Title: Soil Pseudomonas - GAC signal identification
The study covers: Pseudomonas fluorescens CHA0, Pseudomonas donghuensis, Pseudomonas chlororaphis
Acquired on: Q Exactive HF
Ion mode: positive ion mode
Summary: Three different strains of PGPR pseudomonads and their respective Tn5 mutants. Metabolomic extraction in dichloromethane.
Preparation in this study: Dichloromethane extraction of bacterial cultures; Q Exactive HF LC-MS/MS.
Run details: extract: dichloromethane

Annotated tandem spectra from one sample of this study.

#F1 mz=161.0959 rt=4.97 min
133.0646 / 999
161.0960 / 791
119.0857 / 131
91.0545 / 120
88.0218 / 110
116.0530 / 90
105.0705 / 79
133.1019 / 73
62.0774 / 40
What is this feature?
Ion formula C11H13O+; adduct and structure open. (p = 1.00).
Ranked candidates for C11H14O2 [M+H-H2O]+: 12% 3-(4-ethylphenyl)propanoic Acid, CCc1ccc(CCC(=O)O)cc1; 6% Ethyl 3-phenylpropionate, CCOC(=O)CCc1ccccc1; 82% none of these
Fragment ions: 91.0545 C7H7+ (C4H6O lost); 105.0705 C8H9+ (C3H4O lost); 119.0857 C9H11+ (C2H2O lost); 133.0646 C9H9O+ (C2H4 lost); 133.1019 C10H13+ (CO lost); 161.0960 precursor

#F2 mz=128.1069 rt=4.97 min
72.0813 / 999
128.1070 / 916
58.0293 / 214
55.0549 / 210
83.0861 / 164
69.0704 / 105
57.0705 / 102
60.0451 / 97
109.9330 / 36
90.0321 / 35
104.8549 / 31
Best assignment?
Ion formula C7H14NO+; adduct and structure open. (p = 0.97).
Fragment ions: 55.0549 C4H7+ (C3H7NO lost); 57.0705 C4H9+ (C3H5NO lost); 58.0293 C2H4NO+ (C5H10 lost); 60.0451 C2H6NO+ (C5H8 lost); 69.0704 C5H9+ (C2H5NO lost); 72.0813 C4H10N+ (C3H4O lost); 83.0861 C6H11+ (CH3NO lost); 128.1070 precursor

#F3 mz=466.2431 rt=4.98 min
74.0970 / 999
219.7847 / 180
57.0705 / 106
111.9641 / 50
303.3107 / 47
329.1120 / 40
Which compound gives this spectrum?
No annotation.
